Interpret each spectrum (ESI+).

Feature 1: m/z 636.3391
{"ms2": [[116.0707, 23, "C5H10NO2+"], [120.0809, 36, "C8H10N+"], [136.0759, 23, "C8H10NO+"], [233.1288, 99, "C13H17N2O2+"], [234.1321, 60], [261.1237, 89, "C14H17N2O3+"], [262.1270, 65], [376.1874, 75], [377.1906, 100, "C14H27N5O7+•"], [522.2799, 21]]}
Annotation?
Likely formula C34H45N5O7 ([M+H]+, ion C34H46N5O7+). Eluted at 413 s.
Possible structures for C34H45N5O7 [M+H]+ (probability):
  CCC(C)C(NC(=O)C(N)Cc1ccccc1)C(=O)N1CCCC1C(=O)NC(Cc1ccc(O)cc1)C(=O)N1CCCC1C(=O)O (in silico), p=7%
  CC(C)CC(NC(=O)C(N)Cc1ccccc1)C(=O)N1CCCC1C(=O)NC(Cc1ccc(O)cc1)C(=O)N1CCCC1C(=O)O (in silico), p=5%
  other, p=88%

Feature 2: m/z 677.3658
{"ms2": [[127.0867, 20, "C6H11N2O+"], [155.0817, 21, "C7H11N2O2+"], [183.1495, 54, "C10H19N2O+"], [211.1444, 39, "C11H19N2O2+"], [284.1397, 11, "C16H18N3O2+"], [376.2237, 100, "C20H30N3O4+"], [484.2925, 10], [512.2872, 23, "C27H38N5O5+ (C9H11NO2 lost)"], [523.2921, 13, "C29H39N4O5+ (C7H10N2O2 lost)"], [677.3664, 57, "C36H49N6O7+ (precursor)"]]}
What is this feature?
Likely formula C36H48N6O7 ([M+H]+, ion C36H49N6O7+). Class: Polypeptides. Eluted at 433 s.

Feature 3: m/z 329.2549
{"ms2": [[60.0557, 3], [70.0652, 22, "C4H8N+"], [112.0870, 8, "C5H10N3+"], [115.0867, 5, "C5H11N2O+"], [116.0707, 11, "C5H10NO2+"], [158.0926, 22, "C6H12N3O2+ (*C(CCCN=C(N)N)C(=O)O)"], [175.1191, 14, "C6H15N4O2+ (*NC(CCCN=C(N)N)C(=O)O)"], [270.2065, 12, "C15H28NO3+ (*CCCC(NC(=O)CCCCCCCCC)C(=O)O)"], [312.2284, 11, "C16H30N3O3+ (NH3 lost)"], [329.2550, 100, "C16H33N4O3+ (precursor)"]]}
Best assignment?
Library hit: C10:0 N-Acyl Arginine; C16H32N4O3; [M+H]+; CCCCCCCCCC(=O)NC(CCCN=C(N)N)C(=O)O. Isomers are not excluded. Eluted at 469 s.

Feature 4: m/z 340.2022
{"ms2": [[70.0650, 4, "C4H8N+"], [91.0541, 3, "C7H7+"], [109.0760, 3, "C6H9N2+"], [137.0709, 37, "C7H9N2O+"], [165.1385, 11, "C10H17N2+ (C10H9NO2 lost)"], [199.1234, 5, "C13H15N2+ (C7H11NO2 lost)"], [215.1180, 4, "C13H15N2O+ (C7H11NO lost)"], [284.1387, 3, "C16H18N3O2+ (C4H8 lost)"], [312.2073, 29, "C19H26N3O+ (CO lost)"], [340.2025, 100, "C20H26N3O2+ (precursor)"]]}
What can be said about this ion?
Composition C20H26N3O2+; not identified further. Eluted at 522 s.

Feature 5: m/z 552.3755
{"ms2": [[86.0965, 19, "C5H12N+"], [98.0601, 3], [183.1495, 25, "C10H19N2O+"], [211.1444, 39, "C11H19N2O2+"], [229.1550, 100, "C11H21N2O3+"], [306.2180, 3], [324.2287, 22, "C17H30N3O3+"], [342.2395, 12], [439.2925, 5], [552.3764, 91, "C28H50N5O6+ (precursor)"]]}
What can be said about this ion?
Likely formula C28H49N5O6 ([M+H]+, ion C28H50N5O6+). Class: Carboxylic acids and derivatives. Eluted at 411 s.
Possible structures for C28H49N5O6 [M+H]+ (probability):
  CC(C)CC(N)C(=O)N1CCCC1C(=O)NC(CC(C)C)C(=O)N1CCCC1C(=O)NC(CC(C)C)C(=O)O, p=33%
  CCC(C)C(N)C(=O)N1CCCC1C(=O)NC(C(=O)N1CCCC1C(=O)NC(C(=O)O)C(C)CC)C(C)CC (in silico), p=10%
  other, p=57%

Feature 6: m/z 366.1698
{"ms2": [[93.0697, 11, "C7H9+"], [121.0646, 100, "C8H9O+"], [156.0806, 18, "C11H10N+"], [168.0806, 17, "C12H10N+ (C10H14O4 lost)"], [186.0912, 10, "C12H12NO+ (C10H12O3 lost)"], [276.1383, 42, "C19H18NO+ (C3H6O3 lost)"], [288.1384, 30, "C20H18NO+ (C2H6O3 lost)"], [302.1543, 8, "C21H20NO+ (CH2O2 + H2O lost)"], [306.1488, 31, "C20H20NO2+ (C2H4O2 lost)"], [366.1702, 62, "C22H24NO4+ (precursor)"]]}
What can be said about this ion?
Composition C22H24NO4+; not identified further. Eluted at 494 s.

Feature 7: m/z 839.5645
{"ms2": [[431.2775, 63, "C24H40NaO5+"], [432.2810, 100, "C33H36+•"], [433.2838, 63]]}
What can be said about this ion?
Composition C48H80NaO10+; not identified further. Eluted at 479 s.

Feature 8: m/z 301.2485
{"ms2": [[57.0698, 4, "C4H9+"], [71.0854, 6, "C5H11+"], [84.0806, 100, "C5H10N+"], [95.0853, 3, "C7H11+"], [129.1021, 57, "C6H13N2O+ (C10H20O2 lost)"], [130.0862, 33, "C6H12NO2+ (C10H21NO lost)"], [147.1128, 21, "C6H15N2O2+ (C10H18O lost)"], [238.2168, 5, "C15H28NO+ (CH5NO2 lost)"], [283.2384, 4, "C16H31N2O2+ (H2O lost)"], [301.2489, 52, "C16H33N2O3+ (precursor)"]]}
Identity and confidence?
Lys-C10:0, C16H32N2O3, [M+H]+, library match (level 2). SMILES CCCCCCCCCC(=O)NC(CCCCN)C(=O)O The spectrum does not separate it from C10:0 N-Acyl Lysine (CCCCCCCCCC(=O)NCCCCC(N)C(=O)O). Eluted at 463 s.

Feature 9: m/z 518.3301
{"ms2": [[140.0528, 9, "C7H10NS+"], [147.1169, 2], [152.0529, 2, "C8H10NS+"], [186.0584, 9, "C8H12NO2S+"], [198.0585, 4, "C9H12NO2S+"], [200.0741, 4, "C9H14NO2S+"], [295.2425, 3, "C22H31+"], [482.3097, 22, "C30H44NO2S+ (2 H2O lost)"], [500.3203, 53, "C30H46NO3S+ (H2O lost)"], [518.3310, 100, "C30H48NO4S+ (precursor)"]]}
What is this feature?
Tentative composition C30H48NO4S+. Eluted at 485 s.

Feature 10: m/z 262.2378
{"ms2": [[56.0496, 7, "C3H6N+"], [57.0700, 6, "C4H9+"], [58.0652, 4, "C3H8N+"], [74.0601, 6, "C3H8NO+ (C11H24O2 lost)"], [88.0758, 22, "C4H10NO+ (C10H22O2 lost)"], [118.0863, 5, "C5H12NO2+ (C9H20O lost)"], [122.0813, 6, "C4H12NO3+ (C10H20 lost)"], [214.2168, 46, "C13H28NO+ (CH4O2 lost)"], [244.2275, 2, "C14H30NO2+ (H2O lost)"], [262.2379, 100, "C14H32NO3+ (precursor)"]]}
What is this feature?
Composition C14H32NO3+; not identified further. Eluted at 507 s.

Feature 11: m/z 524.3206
{"ms2": [[70.0650, 8, "C4H8N+"], [122.0269, 8], [347.2738, 13], [367.2803, 12], [385.2910, 13], [417.2630, 9], [468.2937, 10], [486.3047, 15], [506.3108, 100, "C27H39F3N5O+ (H2O lost)"], [524.3214, 40, "C27H41F3N5O2+ (precursor)"]]}
What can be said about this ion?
Formula only (level 4): C27H40F3N5O2, [M+H]+. Eluted at 489 s.

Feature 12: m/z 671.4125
{"ms2": [[98.0601, 3], [120.0809, 11, "C8H10N+"], [217.1339, 8, "C13H17N2O+"], [245.1289, 8, "C14H17N2O2+"], [279.1708, 6, "C15H23N2O3+"], [342.1820, 3], [360.1925, 6], [376.2239, 13, "C22H32O5+•"], [473.2769, 100, "C27H39NO6+•"], [671.4142, 3, "C35H55N6O7+ (precursor)"]]}
What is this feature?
Likely formula C35H54N6O7 ([M+H]+, ion C35H55N6O7+). Class: Polypeptides. Eluted at 434 s.
Possible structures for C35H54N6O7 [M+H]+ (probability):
  CC(C)CC(NC(=O)C(Cc1ccccc1)NC(=O)C1CCCN1C(=O)C1CCCN1C(=O)C(NC(=O)C(N)C(C)C)C(C)C)C(=O)O, p=47%
  CCC(C)C(NC(=O)C(Cc1ccccc1)NC(=O)C1CCCN1C(=O)C1CCCN1C(=O)C(NC(=O)C(N)C(C)C)C(C)C)C(=O)O (in silico), p=3%
  other, p=50%

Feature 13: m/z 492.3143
{"ms2": [[81.0699, 5, "C6H9+"], [147.1170, 5, "C11H15+"], [159.1170, 4, "C12H15+"], [172.0429, 19, "C7H10NO2S+"], [173.1328, 7, "C13H17+"], [297.2579, 4], [335.2737, 30, "C25H35+ (C3H11NO4S lost)"], [456.2936, 48, "C28H42NO2S+ (2 H2O lost)"], [474.3043, 100, "C28H44NO3S+ (H2O lost)"], [492.3147, 77, "C28H46NO4S+ (precursor)"]]}
What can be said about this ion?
Tentative composition C28H46NO4S+. Class: Steroids and steroid derivatives. Eluted at 474 s.

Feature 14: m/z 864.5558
{"ms2": [[185.1651, 27, "C10H21N2O+"], [213.1600, 42, "C11H21N2O2+"], [226.1188, 34, "C10H16N3O3+"], [244.1294, 86], [312.2285, 31, "C16H30N3O3+"], [440.2508, 63], [456.2822, 59], [621.4339, 61], [652.4031, 48], [864.5560, 100, "C42H74N9O10+ (precursor)"]]}
Which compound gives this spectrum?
Likely formula C42H73N9O10 ([M+H]+, ion C42H74N9O10+). Eluted at 427 s.

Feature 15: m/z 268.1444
{"ms2": [[136.0618, 5], [144.0808, 25, "C10H10N+ (C6H8N2O lost)"], [167.0730, 7], [168.0809, 6, "C12H10N+ (C4H8N2O lost)"], [170.0965, 7, "C12H12N+ (C4H6N2O lost)"], [182.0965, 7, "C13H12N+ (C3H6N2O lost)"], [194.0965, 18, "C14H12N+ (C2H6N2O lost)"], [223.1230, 5, "C15H15N2+ (CH3NO lost)"], [251.1179, 100, "C16H15N2O+ (NH3 lost)"], [268.1444, 71, "C16H18N3O+ (precursor)"]]}
Which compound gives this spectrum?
Likely formula C16H17N3O ([M+H]+, ion C16H18N3O+). Eluted at 475 s.
Possible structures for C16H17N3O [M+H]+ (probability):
  NC(=O)C1=CN2CCc3c([nH]c4ccccc34)C2CC1 (in silico), p=15%
  other, p=85%

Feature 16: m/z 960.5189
{"ms2": [[136.0759, 6, "C8H10NO+"], [155.0817, 13, "C7H11N2O2+"], [183.1495, 13, "C10H19N2O+"], [217.1339, 10, "C13H17N2O+"], [300.1923, 14], [337.2238, 20, "C17H29N4O3+"], [365.2191, 15], [454.2667, 92], [698.3878, 49], [960.5200, 100, "C49H70N9O11+ (precursor)"]]}
Annotation?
Likely formula C49H69N9O11 ([M+H]+, ion C49H70N9O11+). Class: Carboxylic acids and derivatives. Eluted at 418 s.

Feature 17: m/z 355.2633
{"ms2": [[105.0700, 11, "C8H9+"], [107.0856, 9, "C8H11+"], [119.0857, 11, "C9H11+"], [133.1013, 9, "C10H13+"], [145.1014, 14, "C11H13+"], [159.1171, 12, "C12H15+ (C12H20O2 lost)"], [199.1484, 9, "C15H19+ (C9H16O2 lost)"], [213.1640, 11, "C16H21+ (C8H14O2 lost)"], [239.1797, 8, "C18H23+ (C6H12O2 lost)"], [355.2635, 100, "C24H35O2+ (precursor)"]]}
Annotation?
Composition C24H35O2+; not identified further. Class: Steroids and steroid derivatives. Eluted at 477 s.

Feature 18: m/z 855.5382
{"ms2": [[160.0468, 3], [251.1305, 3], [411.2219, 4, "C18H35O10+"], [444.9033, 3], [447.2511, 100, "C24H40KO5+"], [460.6733, 3], [465.2525, 9], [701.6318, 4], [769.2119, 5], [855.5268, 21]]}
Best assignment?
Composition C48H80KO10+; not identified further. This ion alone may not settle the call. Eluted at 480 s.

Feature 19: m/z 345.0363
{"ms2": [[86.9900, 3, "C3H3OS+"], [159.0266, 2], [214.0323, 2], [226.0197, 2], [241.0433, 31, "C13H9N2OS+ (C3H4O2S lost)"], [258.0045, 39, "C13H8NOS2+ (C3H5NO2 lost)"], [284.0075, 5], [299.0311, 60, "C15H11N2OS2+ (CH2O2 lost)"], [300.0386, 2], [345.0367, 100, "C16H13N2O3S2+ (precursor)"]]}
Annotation?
Likely formula C16H12N2O3S2 ([M+H]+, ion C16H13N2O3S2+). Eluted at 431 s.
Possible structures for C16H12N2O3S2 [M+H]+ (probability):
  O=C(O)C1CSC(C2=NC3=CC(C=c4cc(O)ccc4=C3)S2)=N1, p=12%
  COc1ccc2c(ccc3nc(C4=NC(C(=O)O)CS4)sc32)c1 (in silico), p=10%
  O=C(O)C1CSC(c2cc(O)c3c(c2)Sc2ccccc2N3)=N1 (in silico), p=3%
  other, p=75%

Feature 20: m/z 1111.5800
{"ms2": [[457.2420, 1], [536.2463, 2], [649.3299, 2], [701.3610, 3], [786.4675, 2], [884.5406, 2], [901.4390, 1], [998.4921, 12, "C49H69N9NaO12+ (C6H11NO lost)"], [1081.5624, 2], [1111.5746, 100, "C55H80N10NaO13+ (precursor)"]]}
Which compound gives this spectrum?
Likely formula C55H80N10O13 ([M+Na]+, ion C55H80N10NaO13+). This ion alone may not settle the call. Eluted at 444 s.

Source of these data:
Organism: Bifidobacterium longum
Acquired on: Orbitrap Fusion Lumos
Preparation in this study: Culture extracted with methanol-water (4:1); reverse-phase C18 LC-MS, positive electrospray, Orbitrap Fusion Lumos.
Sample: extract: methanol-water (4:1); material: culture; method: C18 reverse phase, positive ESI, Orbitrap Fusion Lumos; treatment: GR-7 (bile salt hydrolase inhibitor) with cholic acid and deoxycholic acid; time: 8 hours
Dataset: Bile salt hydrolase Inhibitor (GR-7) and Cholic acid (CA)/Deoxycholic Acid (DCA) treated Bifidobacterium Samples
